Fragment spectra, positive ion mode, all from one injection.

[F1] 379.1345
200.0553/0.26 = C8H10NO5+;
182.0448/1.00 = C8H8NO4+;
180.0862/0.03;
164.0340/0.04 = C8H6NO3+;
145.0495/0.06 = C6H9O4+;
137.0473/0.03;
136.0518/0.25 = C8H8O2+•;
136.0396/0.03;
127.0391/0.09 = C6H7O3+;
97.0288/0.03;
85.0290/0.26 = C4H5O2+;
80.0501/0.04 = C5H6N+;
69.0343/0.06 = C4H5O+;
61.0292/0.03
Ion C14H23N2O10+, likely [M+NH4]+ of C14H19NO10; structure open. Class: Organooxygen compounds. Collision energy 27.5.
Ranked candidates for C14H19NO10 [M+NH4]+: O=[N+]([O-])c1cc(OC2OC(CO)C(O)C(O)C2O)c(O)cc1CCO (in silico) (0.10); O=[N+]([O-])c1cc(O)c(OC2OC(CO)C(O)C(O)C2O)cc1CCO (in silico) (0.03); other (0.87)

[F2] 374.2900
275.2005/0.61 = C18H27O2+;
187.1328/0.57 = C10H19O3+;
173.1177/0.52 = C9H17O3+;
147.0441/0.73 = C9H7O2+;
134.0600/0.61;
109.1015/0.47 = C8H13+;
107.0858/1.00 = C8H11+;
95.0860/0.46 = C7H11+;
93.0704/0.77 = C7H9+;
91.0548/0.56 = C7H7+;
81.0705/0.91 = C6H9+;
79.0549/0.56 = C6H7+;
71.0499/0.45 = C4H7O+;
67.0550/0.81 = C5H7+
Composition C20H40NO5+; not identified further. Collision energy 27.5.

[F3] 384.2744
366.2639/0.39 = C21H36NO4+;
292.2271/0.39 = C18H30NO2+;
140.1434/0.40 = C9H18N+;
125.0962/0.15 = C8H13O+;
123.1170/0.08 = C9H15+;
107.0860/0.11 = C8H11+;
97.1017/0.11 = C7H13+;
93.0704/0.11 = C7H9+;
91.0549/0.09 = C7H7+;
83.0863/0.08 = C6H11+;
81.0706/0.77 = C6H9+;
79.0549/0.28 = C6H7+;
67.0550/1.00 = C5H7+;
55.0551/0.20 = C4H7+
Ion C21H38NO5+, likely [M+H]+ of C21H37NO5; structure open. Collision energy 27.5.

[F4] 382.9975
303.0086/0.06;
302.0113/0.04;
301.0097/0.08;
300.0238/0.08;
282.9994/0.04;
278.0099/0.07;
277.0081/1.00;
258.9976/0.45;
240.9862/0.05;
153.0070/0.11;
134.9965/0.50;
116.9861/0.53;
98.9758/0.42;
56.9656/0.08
No confident match or formula. Collision energy 27.5.

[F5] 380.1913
201.1124/0.22 = C10H17O4+;
183.1016/1.00 = C10H15O3+;
165.0911/0.98 = C10H13O2+;
163.0391/0.15 = C9H7O3+;
147.0804/0.60 = C10H11O+;
137.0961/0.41 = C9H13O+;
123.0806/0.30 = C8H11O+;
119.0857/0.61 = C9H11+;
109.1015/0.43 = C8H13+;
109.0650/0.38 = C7H9O+;
95.0860/0.14 = C7H11+;
85.0291/0.16 = C4H5O2+;
81.0705/0.12 = C6H9+;
67.0549/0.13 = C5H7+
Composition C16H30NO9+; not identified further. Collision energy 27.5.

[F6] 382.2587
278.1753/0.35 = C16H24NO3+;
222.1487/1.00 = C13H20NO2+;
194.1539/0.15 = C12H20NO+;
177.1274/0.15 = C12H17O+;
176.1436/0.18 = C12H18N+;
137.0597/0.19 = C8H9O2+;
117.0702/0.17 = C9H9+;
107.0859/0.20 = C8H11+;
93.0704/0.35 = C7H9+;
91.0547/0.21 = C7H7+;
81.0706/0.36 = C6H9+;
79.0549/0.26 = C6H7+;
69.0706/0.52 = C5H9+;
67.0551/0.30 = C5H7+
Composition C21H36NO5+; not identified further. Collision energy 27.5.

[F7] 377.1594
207.1017/0.15 = C12H15O3+;
196.0732/0.17 = C10H12O4+•;
195.0653/0.17 = C10H11O4+;
181.0859/0.59 = C10H13O3+;
178.0624/0.25 = C10H10O3+•;
163.0754/0.96 = C10H11O2+;
161.0599/0.17 = C10H9O2+;
151.0391/1.00 = C8H7O3+;
149.0598/0.17 = C9H9O2+;
137.0598/0.30 = C8H9O2+;
135.0805/0.18 = C9H11O+;
107.0496/0.72 = C7H7O+;
103.0546/0.24 = C8H7+;
79.0549/0.14 = C6H7+
Composition C20H25O7+; not identified further. Collision energy 27.5.

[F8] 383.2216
383.2227/0.62 = C24H31O4+ (precursor);
365.2113/0.79 = C24H29O3+;
231.0653/0.65 = C13H11O4+;
207.1744/0.62 = C14H23O+;
177.1639/0.69 = C13H21+;
173.0600/0.55 = C11H9O2+;
147.0442/0.71 = C9H7O2+;
131.0492/0.73 = C9H7O+;
109.1016/0.51 = C8H13+;
107.0859/0.65 = C8H11+;
103.0547/0.57 = C8H7+;
95.0860/1.00 = C7H11+;
93.0705/0.52 = C7H9+;
81.0706/1.00 = C6H9+
Composition C24H31O4+; not identified further. Collision energy 27.5.

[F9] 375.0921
127.0391/1.00 = C6H7O3+;
109.0287/0.03;
85.0290/0.05 = C4H5O2+;
81.0341/0.03;
69.0343/0.02
Composition C15H19O11+; not identified further. Collision energy 27.5.

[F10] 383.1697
322.0710/0.17;
203.1066/0.15 = C13H15O2+;
185.0961/0.28 = C13H13O+;
157.1012/0.21 = C12H13+;
143.0855/0.14 = C11H11+;
119.0857/0.18 = C9H11+;
105.0703/0.25 = C8H9+;
97.0289/0.15 = C5H5O2+;
93.0704/1.00 = C7H9+;
91.0548/0.19 = C7H7+;
87.0082/0.14 = C3H3O3+;
85.0290/0.21 = C4H5O2+;
81.0341/0.15 = C5H5O+;
69.0343/0.30 = C4H5O+
Composition C19H27O8+; not identified further. Collision energy 27.5.

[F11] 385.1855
223.1330/0.87 = C13H19O3+;
205.1222/1.00 = C13H17O2+;
177.1274/0.65 = C12H17O+;
175.1118/0.84 = C12H15O+;
165.0910/0.75 = C10H13O2+;
163.1118/0.57 = C11H15O+;
159.1167/0.35 = C12H15+;
145.1011/0.30 = C11H13+;
135.0805/0.55 = C9H11O+;
119.0859/0.38 = C9H11+;
107.0858/0.28 = C8H11+;
97.0289/0.30 = C5H5O2+;
85.0290/0.90 = C4H5O2+;
69.0343/0.39 = C4H5O+
Composition C19H29O8+; not identified further. Collision energy 27.5.

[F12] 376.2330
171.1380/0.65 = C10H19O2+;
163.0751/0.08 = C10H11O2+;
161.0603/0.11 = C10H9O2+;
153.1275/1.00 = C10H17O+;
151.0389/0.16 = C8H7O3+;
135.1170/0.46 = C10H15+;
131.0490/0.11 = C9H7O+;
109.1017/0.15 = C8H13+;
107.0860/0.25 = C8H11+;
97.0653/0.28 = C6H9O+;
95.0860/0.12 = C7H11+;
93.0704/0.23 = C7H9+;
81.0704/0.09 = C6H9+;
69.9264/0.13
Best ion formula, uncertain: C18H34NO7+. Collision energy 27.5.

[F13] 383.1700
175.1118/0.58 = C12H15O+;
159.1168/0.54 = C12H15+;
157.1012/0.44 = C12H13+;
151.0753/0.54 = C9H11O2+;
147.1169/0.78 = C11H15+;
145.1011/1.00 = C11H13+;
121.1013/0.42 = C9H13+;
119.0858/0.84 = C9H11+;
107.0859/0.40 = C8H11+;
105.0702/0.90 = C8H9+;
93.0704/0.62 = C7H9+;
85.0290/0.66 = C4H5O2+;
81.0705/0.40 = C6H9+;
69.0343/0.66 = C4H5O+
Best ion formula, uncertain: C19H27O8+. Collision energy 27.5.

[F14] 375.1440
375.1438/0.43 = C20H23O7+ (precursor);
357.1333/0.69 = C20H21O6+;
311.0922/0.30 = C18H15O5+;
285.1122/0.45 = C17H17O4+;
273.1119/0.29 = C16H17O4+;
253.0860/0.68 = C16H13O3+;
177.1639/0.65;
161.0598/0.52 = C10H9O2+;
151.0753/0.34 = C9H11O2+;
151.0392/0.52 = C8H7O3+;
137.0597/1.00 = C8H9O2+;
119.0494/0.41 = C8H7O+;
91.0548/0.27 = C7H7+;
73.0292/0.63 = C3H5O2+
Ion C20H23O7+, likely [M+H]+ of C20H22O7; structure open. Collision energy 27.5.
Ranked candidates for C20H22O7 [M+H]+: COc1cc(C2Oc3c(OC)cc(C(=O)CCO)cc3C2CO)ccc1O (0.36); other (0.64)

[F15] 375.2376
213.1849/0.70 = C13H25O2+;
195.1744/0.47 = C13H23O+;
177.1639/1.00 = C13H21+;
137.1326/0.19 = C10H17+;
121.1014/0.29 = C9H13+;
107.0860/0.23 = C8H11+;
99.0809/0.23 = C6H11O+;
97.0288/0.22 = C5H5O2+;
95.0861/0.37 = C7H11+;
85.0655/0.23 = C5H9O+;
85.0290/0.69 = C4H5O2+;
81.0705/0.25 = C6H9+;
69.0707/0.36 = C5H9+;
69.0343/0.31 = C4H5O+
Composition C19H35O7+; not identified further. Collision energy 27.5.

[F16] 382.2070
203.1277/1.00 = C10H19O4+;
185.1172/0.59 = C10H17O3+;
167.1067/0.61 = C10H15O2+;
155.1066/0.10 = C9H15O2+;
139.1117/0.27 = C9H15O+;
137.0962/0.13 = C9H13O+;
125.0962/0.27;
123.0806/0.10;
121.1014/0.22 = C9H13+;
109.1015/0.16 = C8H13+;
107.0859/0.29 = C8H11+;
95.0860/0.12 = C7H11+;
85.0290/0.13;
81.0705/0.19 = C6H9+
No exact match. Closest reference: Deoxyloganic acid (Not validated), CC1CCC2C(C(=O)O)=COC(OC3OC(CO)C(O)C(O)C3O)C12 ([M+NH4]+ 378.1759), shifted by +4.0313 (+H4). 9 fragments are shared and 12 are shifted. So [M+NH4]+ of C16H28O9. The link is tentative. Collision energy 27.5.

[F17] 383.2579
383.2580/1.00 = C25H35O3+ (precursor);
221.1537/0.76 = C14H21O2+;
165.0914/0.27 = C10H13O2+;
157.1011/0.32 = C12H13+;
151.0751/0.27 = C9H11O2+;
145.1012/0.31 = C11H13+;
133.1017/0.29 = C10H13+;
121.1014/0.40 = C9H13+;
119.0858/0.45 = C9H11+;
107.0857/0.30 = C8H11+;
105.0702/0.67 = C8H9+;
95.0859/0.44 = C7H11+;
93.0705/0.71 = C7H9+;
81.0706/0.44 = C6H9+
Ion C25H35O3+, likely [M+H]+ of C25H34O3; structure open. Class: Prenol lipids. Collision energy 27.5.
Ranked candidates for C25H34O3 [M+H]+: 5,6-epoxy-3-hydroxy-5,6-dihydro-12'-apo-beta-caroten-12'-al, CC(C=O)=CC=CC=C(C)C=CC=C(C)C=CC12OC1(C)CC(O)CC2(C)C (0.25); CC(C=O)=CC=CC=C(C)C=CC=C(C)C=C=C1C(C)(C)CC(O)CC1(C)O (0.04); CC(C=CC=C(C)C=CC1=C(C)C(=O)C(O)CC1(C)C)=CC=CC=C(C)CO (in silico) (0.03); other (0.68)

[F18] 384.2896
384.2896/0.71 = C25H38NO2+ (precursor);
182.1176/0.37 = C10H16NO2+;
147.1168/1.00 = C11H15+;
133.1013/0.54 = C10H13+;
121.1014/0.44 = C9H13+;
119.0858/0.75 = C9H11+;
109.1015/0.50 = C8H13+;
107.0859/0.55 = C8H11+;
105.0703/0.97 = C8H9+;
95.0860/0.79 = C7H11+;
93.0704/0.82 = C7H9+;
91.0548/0.69 = C7H7+;
81.0705/0.48 = C6H9+;
67.0550/0.41 = C5H7+
Composition C25H38NO2+; not identified further. Collision energy 27.5.

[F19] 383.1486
323.1281/0.23 = C20H19O4+;
291.1015/0.70 = C19H15O3+;
263.1063/0.13 = C18H15O2+;
259.0750/0.18;
248.0834/0.17 = C17H12O2+•;
231.0802/0.24 = C17H11O+;
203.0854/0.22 = C16H11+;
202.0771/0.12 = C16H10+•;
199.0752/0.34 = C13H11O2+;
161.0599/0.32 = C10H9O2+;
137.0597/1.00 = C8H9O2+;
122.0366/0.12 = C7H6O2+•;
81.0705/0.13 = C6H9+;
67.0550/0.10 = C5H7+
Composition C22H23O6+; not identified further. Collision energy 27.5.

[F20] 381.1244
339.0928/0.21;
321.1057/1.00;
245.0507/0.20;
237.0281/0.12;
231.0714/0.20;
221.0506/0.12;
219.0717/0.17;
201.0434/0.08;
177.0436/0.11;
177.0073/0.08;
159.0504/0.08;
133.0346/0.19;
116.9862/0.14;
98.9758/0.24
Not annotated. Collision energy 27.5.

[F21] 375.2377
357.1324/0.14;
253.0857/0.16;
213.1850/0.30 = C13H25O2+;
195.1746/0.19 = C13H23O+;
177.1638/1.00 = C13H21+;
167.0702/0.13 = C9H11O3+;
163.0391/0.21 = C9H7O3+;
161.0599/0.14 = C10H9O2+;
151.0388/0.12 = C8H7O3+;
137.0598/0.45 = C8H9O2+;
121.1014/0.38 = C9H13+;
107.0859/0.23 = C8H11+;
95.0861/0.20 = C7H11+;
73.0292/0.17 = C3H5O2+
Ion C19H35O7+, likely [M+H]+ of C19H34O7; structure open. Collision energy 27.5.

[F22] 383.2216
219.1741/0.35 = C15H23O+;
159.1170/0.24 = C12H15+;
147.0441/1.00 = C9H7O2+;
145.1012/0.34 = C11H13+;
121.1015/0.38 = C9H13+;
119.0858/0.38 = C9H11+;
119.0495/0.26 = C8H7O+;
109.1015/0.24 = C8H13+;
107.0859/0.40 = C8H11+;
105.0703/0.39 = C8H9+;
95.0861/0.36 = C7H11+;
93.0704/0.38 = C7H9+;
91.0548/0.33 = C7H7+;
81.0706/0.43 = C6H9+
Ion C24H31O4+, likely [M+H]+ of C24H30O4; structure open. Collision energy 27.5.

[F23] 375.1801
193.1222/0.05 = C12H17O2+;
163.0391/0.03;
151.1115/0.03;
148.0478/0.03;
147.0441/1.00 = C9H7O2+;
133.1015/0.08 = C10H13+;
119.0495/0.23 = C8H7O+;
107.0860/0.13 = C8H11+;
105.0703/0.11 = C8H9+;
93.0706/0.03;
91.0548/0.12 = C7H7+
Composition C21H27O6+; not identified further. Class: Cinnamic acids and derivatives. Collision energy 27.5.

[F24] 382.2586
364.2482/0.29 = C21H34NO4+;
268.1907/0.25 = C15H26NO3+;
222.1488/0.29 = C13H20NO2+;
212.1646/0.32 = C12H22NO2+;
194.1540/1.00 = C12H20NO+;
177.1274/0.84 = C12H17O+;
107.0860/0.22 = C8H11+;
93.0704/0.51 = C7H9+;
91.0548/0.33 = C7H7+;
81.0705/0.55 = C6H9+;
80.0501/0.28 = C5H6N+;
79.0549/0.45 = C6H7+;
69.0707/0.55 = C5H9+;
67.0550/0.59 = C5H7+
Composition C21H36NO5+; not identified further. Collision energy 27.5.

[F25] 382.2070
203.1277/1.00 = C10H19O4+;
185.1172/0.32 = C10H17O3+;
167.1067/0.46 = C10H15O2+;
155.1068/0.09 = C9H15O2+;
139.1118/0.20 = C9H15O+;
137.0962/0.13 = C9H13O+;
125.0962/0.17;
121.1014/0.13 = C9H13+;
109.1016/0.13 = C8H13+;
107.0859/0.20 = C8H11+;
95.0860/0.07 = C7H11+;
85.0290/0.14;
81.0706/0.10 = C6H9+;
71.0499/0.08
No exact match. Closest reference: Deoxyloganic acid (Not validated), CC1CCC2C(C(=O)O)=COC(OC3OC(CO)C(O)C(O)C3O)C12 ([M+NH4]+ 378.1759), shifted by +4.0313 (+H4). 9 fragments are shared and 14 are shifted. Likely C16H28O9, observed as [M+NH4]+. The link is tentative. Collision energy 27.5.

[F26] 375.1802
221.1171/0.09 = C13H17O3+;
213.1666/0.04;
195.1014/0.08 = C11H15O3+;
193.0859/0.41 = C11H13O3+;
178.0944/0.04;
177.0910/1.00 = C11H13O2+;
167.0703/0.17 = C9H11O3+;
161.0598/0.08 = C10H9O2+;
151.0752/0.10 = C9H11O2+;
151.0390/0.08 = C8H7O3+;
137.0598/0.04 = C8H9O2+;
133.0648/0.08 = C9H9O+;
105.0702/0.09 = C8H9+;
91.0547/0.04 = C7H7+
Composition C21H27O6+; not identified further. Collision energy 27.5.

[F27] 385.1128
261.0762/0.14 = C14H13O5+;
251.0914/0.24 = C13H15O5+;
193.0859/0.67 = C11H13O3+;
187.1329/0.10;
167.0703/0.25 = C9H11O3+;
161.0597/1.00 = C10H9O2+;
133.0648/0.52 = C9H9O+;
115.0544/0.11 = C9H7+;
105.0702/0.58 = C8H9+;
97.0288/0.13 = C5H5O2+;
87.0559/0.09;
85.0290/0.18 = C4H5O2+;
81.0705/0.10 = C6H9+;
73.0291/0.09 = C3H5O2+
Ion C17H21O10+, likely [M+H]+ of C17H20O10; structure open. Collision energy 27.5.

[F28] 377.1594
196.0730/0.15 = C10H12O4+•;
181.0859/0.61 = C10H13O3+;
178.0626/0.25 = C10H10O3+•;
163.0754/0.93 = C10H11O2+;
161.0597/0.22 = C10H9O2+;
153.0548/0.15 = C8H9O3+;
151.0391/1.00 = C8H7O3+;
149.0600/0.17 = C9H9O2+;
137.0597/0.35 = C8H9O2+;
135.0805/0.17 = C9H11O+;
131.0492/0.19 = C9H7O+;
107.0495/0.68 = C7H7O+;
103.0547/0.29 = C8H7+;
79.0549/0.15 = C6H7+
Composition C20H25O7+; not identified further. Collision energy 27.5.

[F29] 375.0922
145.0496/0.03;
127.0391/1.00 = C6H7O3+;
109.0287/0.03;
105.0185/0.02;
99.0446/0.03;
97.0289/0.02;
87.0082/0.03;
85.0290/0.16 = C4H5O2+;
81.0342/0.02;
69.0343/0.04 = C4H5O+;
55.0187/0.03
Composition C15H19O11+; not identified further. Collision energy 27.5.

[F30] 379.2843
379.2841/0.52 = C23H39O4+ (precursor);
351.2896/0.26 = C22H39O3+;
347.2580/1.00 = C22H35O3+;
319.2634/0.23 = C21H35O2+;
305.2473/0.87 = C20H33O2+;
135.1169/0.18 = C10H15+;
125.0597/0.18 = C7H9O2+;
111.0443/0.29 = C6H7O2+;
107.0860/0.25 = C8H11+;
95.0860/0.27 = C7H11+;
93.0704/0.21 = C7H9+;
81.0705/0.28 = C6H9+;
69.0706/0.18 = C5H9+;
67.0551/0.21 = C5H7+
Composition C23H39O4+; not identified further. Collision energy 27.5.

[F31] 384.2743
366.2637/0.65 = C21H36NO4+;
292.2272/0.63 = C18H30NO2+;
140.1433/0.72 = C9H18N+;
125.0963/0.40 = C8H13O+;
107.0859/0.13 = C8H11+;
97.1017/0.27 = C7H13+;
83.0863/0.11 = C6H11+;
81.0705/0.89 = C6H9+;
79.0549/0.41 = C6H7+;
69.0707/0.12 = C5H9+;
67.0550/1.00 = C5H7+;
65.0394/0.10 = C5H5+;
55.0551/0.39 = C4H7+;
53.0395/0.11 = C4H5+
Ion C21H38NO5+, likely [M+H]+ of C21H37NO5; structure open. Collision energy 27.5.

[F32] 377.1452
377.1453/1.00 = C17H21N4O6+ (precursor);
359.1348/0.02 = C17H19N4O5+;
243.0876/0.64;
216.0768/0.15 = C11H10N3O2+;
200.0818/0.04 = C11H10N3O+;
198.0662/0.04 = C11H8N3O+;
172.0869/0.24 = C10H10N3+;
99.0445/0.04 = C5H7O2+;
81.0341/0.03 = C5H5O+;
75.0447/0.02 = C3H7O2+;
71.0499/0.03 = C4H7O+;
69.0343/0.12 = C4H5O+;
61.0292/0.02 = C2H5O2+;
57.0343/0.07 = C3H5O+
[M+H]+ of Riboflavin (C17H20N4O6); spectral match. Cc1cc2nc3c(=O)[nH]c(=O)nc-3n(CC(O)C(O)C(O)CO)c2cc1C. Compound class: Organoheterocyclic compounds / Pteridines and derivatives. Collision energy 27.5.

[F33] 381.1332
381.1332/0.16 = C22H21O6+ (precursor);
148.0474/0.03;
147.0440/1.00 = C9H7O2+;
119.0494/0.26 = C8H7O+;
91.0548/0.10 = C7H7+
Best ion formula, uncertain: C22H21O6+. Collision energy 27.5.

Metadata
Source given for the study: Michelia maudiae
Mass spectrometer: Q Exactive
Study: Reference metabolome of Michelia maudiae, several tissues, redundant spectra removed
